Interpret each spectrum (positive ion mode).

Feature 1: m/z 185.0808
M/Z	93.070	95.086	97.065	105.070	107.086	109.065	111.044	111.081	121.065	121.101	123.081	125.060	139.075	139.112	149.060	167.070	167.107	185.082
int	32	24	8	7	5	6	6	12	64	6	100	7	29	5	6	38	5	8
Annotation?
C9H13O4+; most likely C9H12O4 as [M+H]+. No structure assigned. (p = 0.78). It comes off at 3.5 min.

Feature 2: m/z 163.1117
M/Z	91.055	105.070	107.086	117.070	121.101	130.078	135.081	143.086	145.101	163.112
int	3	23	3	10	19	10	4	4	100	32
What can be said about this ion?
Fragments: 145.101 C11H13+, 135.081 C9H11O+, 117.070 C9H9+, 105.070 C8H9+. Ion formula C11H15O+; adduct and structure open. (p = 1.00). It comes off at 3.5 min.

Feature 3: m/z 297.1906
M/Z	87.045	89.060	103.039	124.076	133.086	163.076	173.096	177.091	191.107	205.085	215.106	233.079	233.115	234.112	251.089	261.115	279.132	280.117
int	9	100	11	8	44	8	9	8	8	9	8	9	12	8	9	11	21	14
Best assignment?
C13H29O7+; most likely C13H28O7 as [M+H]+. No structure assigned. (p = 0.95). It comes off at 3.5 min.
Ranked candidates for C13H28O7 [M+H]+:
hexaethylene glycol monomethyl ether, COCCOCCOCCOCCOCCOCCO: 0.14
other: 0.86

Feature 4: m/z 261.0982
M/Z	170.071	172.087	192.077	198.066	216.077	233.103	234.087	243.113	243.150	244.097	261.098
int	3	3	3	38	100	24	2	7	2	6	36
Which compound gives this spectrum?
Ion formula C12H13N4O3+; adduct and structure open. (p = 0.99). It comes off at 3.5 min.

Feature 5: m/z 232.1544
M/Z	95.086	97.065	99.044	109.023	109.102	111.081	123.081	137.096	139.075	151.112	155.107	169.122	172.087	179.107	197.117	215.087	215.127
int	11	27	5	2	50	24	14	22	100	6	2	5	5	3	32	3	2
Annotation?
Ion formula C11H22NO4+; adduct and structure open. (p = 1.00). It comes off at 3.5 min.

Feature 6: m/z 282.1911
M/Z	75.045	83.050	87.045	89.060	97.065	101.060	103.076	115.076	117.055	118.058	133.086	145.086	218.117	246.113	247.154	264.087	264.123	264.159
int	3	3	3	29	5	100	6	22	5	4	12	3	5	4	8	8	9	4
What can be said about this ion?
C12H28NO6+; most likely C12H24O6 as [M+NH4]+. No structure assigned. (p = 0.98). It comes off at 3.5 min.
Ranked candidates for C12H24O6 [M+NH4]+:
18-Crown-6, C1COCCOCCOCCOCCOCCO1: 0.10
other: 0.90

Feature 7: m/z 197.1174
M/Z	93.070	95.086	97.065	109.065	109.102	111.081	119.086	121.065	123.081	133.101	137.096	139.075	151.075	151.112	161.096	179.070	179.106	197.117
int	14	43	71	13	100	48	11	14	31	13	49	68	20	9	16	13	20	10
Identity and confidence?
Fragments: 139.075 C8H11O2+, 109.102 C8H13+, 97.065 C6H9O+. Ion formula C11H17O3+; adduct and structure open. (p = 0.99) Possibly an in-source product of scan 5. It comes off at 3.6 min.

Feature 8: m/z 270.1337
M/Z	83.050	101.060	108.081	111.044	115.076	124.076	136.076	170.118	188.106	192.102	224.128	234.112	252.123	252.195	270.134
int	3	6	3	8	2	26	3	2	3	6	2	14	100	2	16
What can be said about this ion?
C13H20NO5+; most likely C13H19NO5 as [M+H]+. No structure assigned. (p = 0.81). It comes off at 3.6 min.

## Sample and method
Species named by the depositors: Bacillariophyta
MS platform: Q Exactive
Preparation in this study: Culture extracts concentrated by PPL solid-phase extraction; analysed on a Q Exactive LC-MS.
This injection: extract: PPL solid-phase extraction
Project: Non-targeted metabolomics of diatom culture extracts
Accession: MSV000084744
